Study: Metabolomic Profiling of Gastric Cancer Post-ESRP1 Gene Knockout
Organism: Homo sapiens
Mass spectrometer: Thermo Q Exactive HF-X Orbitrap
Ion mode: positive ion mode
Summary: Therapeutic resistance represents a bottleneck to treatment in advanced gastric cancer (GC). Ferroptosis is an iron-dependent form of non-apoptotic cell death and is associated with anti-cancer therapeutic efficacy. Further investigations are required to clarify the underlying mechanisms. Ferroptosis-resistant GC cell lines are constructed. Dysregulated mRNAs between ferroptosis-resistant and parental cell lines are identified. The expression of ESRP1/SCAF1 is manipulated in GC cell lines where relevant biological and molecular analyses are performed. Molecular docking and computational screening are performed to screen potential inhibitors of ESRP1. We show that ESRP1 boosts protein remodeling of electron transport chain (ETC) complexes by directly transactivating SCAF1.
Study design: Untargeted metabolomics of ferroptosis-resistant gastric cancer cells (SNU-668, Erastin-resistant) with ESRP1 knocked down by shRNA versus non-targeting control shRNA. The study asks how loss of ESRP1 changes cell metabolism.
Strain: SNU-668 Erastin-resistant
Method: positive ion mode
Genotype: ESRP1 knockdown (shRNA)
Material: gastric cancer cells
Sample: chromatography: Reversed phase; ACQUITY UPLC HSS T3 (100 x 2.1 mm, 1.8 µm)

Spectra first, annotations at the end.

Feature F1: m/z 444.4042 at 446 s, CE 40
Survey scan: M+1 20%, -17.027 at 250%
55.055 <3.2> 57.070 <16.7>(C4H9+) 69.070 <9.1>(C5H9+) 71.086 <20.8>(C5H11+)
79.055 <3.1> 81.070 <7.6>(C6H9+) 93.070 <5.4>(C7H9+) 95.086 <3.7>
96.922 <5.4> 97.065 <4.7>(C6H9O+) 97.102 <4.4>(C7H13+) 111.117 <3.4>
112.896 <9.9> 121.101 <16.4>(C9H13+) 139.112 <25.5>(C9H15O+) 185.117 <23.2>(C10H17O3+)
203.127 <100.0>(C10H19O4+) 204.131 <7.4> 315.253 <8.8>(C18H35O4+ (C8H19N lost))
Feature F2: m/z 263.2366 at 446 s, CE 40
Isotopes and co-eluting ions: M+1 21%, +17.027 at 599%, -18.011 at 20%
55.055 <8.1>(C4H7+) 57.070 <3.7>(C4H9+) 67.055 <52.2>(C5H7+ (C13H24O lost)) 69.070 <8.2>(C5H9+ (C13H22O lost))
79.055 <8.5>(C6H7+ (C12H24O lost)) 80.948 <2.8> 81.070 <59.7>(C6H9+ (C12H22O lost)) 83.086 <5.0>(C6H11+ (C12H20O lost))
85.065 <2.4>(C5H9O+ (C13H22 lost)) 91.054 <6.1>(C7H7+ (C11H24O lost)) 93.070 <12.7>(C7H9+ (C11H22O lost)) 95.086 <54.3>(C7H11+ (C11H20O lost))
96.089 <2.6> 97.065 <2.3> 97.101 <2.7>(C7H13+ (C11H18O lost)) 99.080 <2.7>(C6H11O+ (C12H20 lost))
105.069 <6.4>(C8H9+ (C10H22O lost)) 107.085 <7.7>(C8H11+ (C10H20O lost)) 109.101 <28.2>(C8H13+ (C10H18O lost)) 119.085 <5.3>(C9H11+ (C9H20O lost))
121.101 <7.6>(C9H13+ (C9H18O lost)) 123.117 <13.3>(C9H15+ (C9H16O lost)) 133.102 <6.9>(C10H13+ (C8H18O lost)) 135.116 <4.5>
137.132 <4.9>(C10H17+ (C8H14O lost)) 147.116 <5.7>(C11H15+ (C7H16O lost)) 149.132 <5.1>(C11H17+ (C7H14O lost)) 151.147 <4.9>
161.132 <5.8>(C12H17+ (C6H14O lost)) 163.148 <6.1>(C12H19+ (C6H12O lost)) 165.162 <4.3> 175.148 <4.4>(C13H19+ (C5H12O lost))
212.151 <8.0> 245.227 <17.9>(C18H29+ (H2O lost)) 246.227 <3.0> 263.236 <100.0>(C18H31O+ precursor)
Feature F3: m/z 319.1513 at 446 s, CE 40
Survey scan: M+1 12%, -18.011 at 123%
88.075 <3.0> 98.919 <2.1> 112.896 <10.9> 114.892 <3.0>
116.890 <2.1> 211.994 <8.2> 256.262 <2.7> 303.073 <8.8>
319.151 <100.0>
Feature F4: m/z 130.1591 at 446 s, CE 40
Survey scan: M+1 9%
88.112 <90.9>(C5H14N+ (C3H6 lost)) 89.116 <5.3> 91.054 <3.0> 130.159 <100.0>(C8H20N+ precursor)
Feature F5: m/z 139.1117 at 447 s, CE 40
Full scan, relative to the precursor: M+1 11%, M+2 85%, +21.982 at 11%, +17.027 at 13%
55.055 <27.8>(C4H7+ (C5H8O lost)) 57.935 <11.2> 67.054 <23.5>(C5H7+ (C4H8O lost)) 69.034 <12.2>(C4H5O+ (C5H10 lost))
69.070 <54.4>(C5H9+ (C4H6O lost)) 79.054 <20.7>(C6H7+ (C3H8O lost)) 80.948 <14.2> 81.070 <27.4>(C6H9+ (C3H6O lost))
83.049 <20.8>(C5H7O+ (C4H8 lost)) 93.070 <48.5>(C7H9+ (C2H6O lost)) 95.086 <47.7>(C7H11+ (C2H4O lost)) 97.065 <21.0>(C6H9O+ (C3H6 lost))
98.961 <6.9> 116.972 <33.7> 121.040 <8.0> 121.101 <32.3>(C9H13+ (H2O lost))
122.106 <6.7> 139.112 <100.0>(C9H15O+ precursor)
Feature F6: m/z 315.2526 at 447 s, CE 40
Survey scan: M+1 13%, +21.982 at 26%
55.055 <8.3>(C4H7+) 57.070 <26.6>(C4H9+) 67.055 <5.2>(C5H7+) 69.070 <21.0>(C5H9+)
71.086 <22.8>(C5H11+) 80.948 <11.2> 81.070 <12.0>(C6H9+) 82.946 <4.9>
83.050 <5.4>(C5H7O+) 93.070 <10.5>(C7H9+) 95.085 <6.8>(C7H11+) 96.922 <5.4>
97.065 <5.1>(C6H9O+) 97.101 <8.2>(C7H13+) 111.117 <4.5>(C8H15+) 112.896 <49.2>
114.893 <29.7> 121.101 <20.6>(C9H13+ (C9H22O4 lost)) 139.112 <33.6>(C9H15O+ (C9H20O3 lost)) 139.915 <8.9>
149.097 <3.5> 167.107 <3.0> 185.117 <19.6>(C10H17O3+ (C8H18O lost)) 203.128 <100.0>(C10H19O4+ (C8H16 lost))
204.131 <6.4>
Feature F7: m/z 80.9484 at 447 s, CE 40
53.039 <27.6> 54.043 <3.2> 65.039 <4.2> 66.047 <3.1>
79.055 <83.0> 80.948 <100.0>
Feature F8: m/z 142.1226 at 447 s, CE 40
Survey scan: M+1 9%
55.055 <15.4>(C4H7+ (C4H9NO lost)) 58.066 <100.0>(C3H8N+ (C5H8O lost)) 59.069 <4.3> 60.045 <28.3>(C2H6NO+ (C6H10 lost))
83.086 <26.5>(C6H11+ (C2H5NO lost)) 97.076 <4.0> 100.076 <36.5>(C5H10NO+ (C3H6 lost)) 100.112 <14.6>(C6H14N+ (C2H2O lost))
142.123 <71.3>(C8H16NO+ precursor)
Feature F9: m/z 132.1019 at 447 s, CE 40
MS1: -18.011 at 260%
60.056 <16.1> 70.065 <14.4>(C4H8N+ (C2H6O2 lost)) 86.097 <100.0>(C5H12N+ (CH2O2 lost)) 88.075 <22.0>(C4H10NO+ (C2H4O lost))
90.903 <30.5> 91.054 <20.7> 105.070 <35.2> 132.102 <38.1>(C6H14NO2+ precursor)
Feature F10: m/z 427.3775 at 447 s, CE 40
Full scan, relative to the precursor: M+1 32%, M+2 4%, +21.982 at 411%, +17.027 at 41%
55.055 <4.6>(C4H7+) 57.070 <21.6>(C4H9+) 69.070 <12.6>(C5H9+) 71.086 <21.5>(C5H11+)
79.055 <3.8> 81.070 <10.1>(C6H9+) 83.050 <3.0> 93.070 <8.0>(C7H9+)
95.086 <4.8>(C7H11+) 97.065 <4.6>(C6H9O+) 97.101 <7.7>(C7H13+) 111.117 <3.6>
121.101 <21.0>(C9H13+) 139.112 <29.2>(C9H15O+) 185.117 <25.4>(C10H17O3+) 203.127 <100.0>(C10H19O4+)
204.131 <7.7>
Feature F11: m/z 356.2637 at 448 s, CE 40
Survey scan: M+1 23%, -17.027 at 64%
59.050 <26.4>(C3H7O+) 73.047 <6.4> 87.045 <7.8>(C4H7O2+) 89.060 <100.0>(C4H9O2+)
96.922 <17.0> 103.077 <4.8> 112.896 <29.1> 116.098 <3.4>
123.942 <5.1> 139.915 <13.1> 147.101 <46.8>(C7H15O3+) 165.089 <13.2>
177.089 <8.5> 181.120 <6.4> 185.117 <5.7>(C10H17O3+ (C6H21NO4 lost)) 193.120 <24.1>
203.128 <8.6> 205.144 <19.5> 223.132 <11.6> 239.162 <8.2>
303.087 <5.8> 307.896 <3.9> 339.238 <26.0>(C16H35O7+ (NH3 lost))
Feature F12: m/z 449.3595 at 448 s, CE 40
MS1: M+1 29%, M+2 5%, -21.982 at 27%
50.037 <0.6> 50.043 <0.5> 337.235 <1.1>(C18H34NaO4+ (C8H16 lost)) 449.359 <100.0>(C26H50NaO4+ precursor)

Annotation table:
F1 (444.4042): Composition C26H54NO4+; not identified further. Likely class: Fatty Acyls.
F2 (263.2366): Composition C18H31O+; not identified further.
F3 (319.1513): Not annotated.
F4 (130.1591): Composition C8H20N+; not identified further. Likely class: Organonitrogen compounds.
F5 (139.1117): Composition C9H15O+; not identified further. May be an in-source fragment.
F6 (315.2526): Ion C18H35O4+, likely [M+H]+ of C18H34O4; structure open.
Ranked candidates for C18H34O4 [M+H]+: 10-(2-ethylhexoxy)-10-oxodecanoic acid, CCCCC(CC)COC(=O)CCCCCCCCC(=O)O: 0.13; Dibutyl sebacate, CCCCOC(=O)CCCCCCCCC(=O)OCCCC: 0.10; 10-octoxy-10-oxodecanoic acid, CCCCCCCCOC(=O)CCCCCCCCC(=O)O: 0.05; none of these: 0.72
F7 (80.9484): Unassigned.
F8 (142.1226): Composition C8H16NO+; not identified further.
F9 (132.1019): Ion C6H14NO2+, likely [M+H]+ of C6H13NO2; structure open.
Ranked candidates for C6H13NO2 [M+H]+: Leucine, CC(C)CC(N)C(=O)O: 0.15; Isoleucine, CCC(C)C(N)C(=O)O: 0.04; none of these: 0.81
F10 (427.3775): Ion C26H51O4+, likely [M+H]+ of C26H50O4; structure open.
Ranked candidates for C26H50O4 [M+H]+: bis (2ethylhexyl) sebacate, CCCCC(CC)COC(=O)CCCCCCCCC(=O)OCC(CC)CCCC: 0.11; Dioctyl sebacate, CCCCCCCCOC(=O)CCCCCCCCC(=O)OCCCCCCCC: 0.08; none of these: 0.81
F11 (356.2637): Ion C16H38NO7+, likely [M+NH4]+ of C16H34O7; structure open. Likely class: Organooxygen compounds.
Ranked candidates for C16H34O7 [M+NH4]+: CC(O)COC(C)COC(C)COC(C)COCCOCCO: 0.15; OCCCOCCCOCCCOCCCOCCOCCO (in silico): 0.04; none of these: 0.81
F12 (449.3595): Ion C26H50NaO4+, likely [M+Na]+ of C26H50O4; structure open.
Ranked candidates for C26H50O4 [M+Na]+: Dioctyl sebacate, CCCCCCCCOC(=O)CCCCCCCCC(=O)OCCCCCCCC: 0.27; bis (2ethylhexyl) sebacate, CCCCC(CC)COC(=O)CCCCCCCCC(=O)OCC(CC)CCCC: 0.13; bis(6-methylheptyl) decanedioate, CC(C)CCCCCOC(=O)CCCCCCCCC(=O)OCCCCCC(C)C: 0.11; bis(6-methylheptyl) 2,3-di(propan-2-yl)butanedioate, CC(C)CCCCCOC(=O)C(C(C)C)C(C(=O)OCCCCCC(C)C)C(C)C: 0.04; 10-O-(2-ethylhexyl) 1-O-octyl decanedioate, CCCCCCCCOC(=O)CCCCCCCCC(=O)OCC(CC)CCCC: 0.04; none of these: 0.41
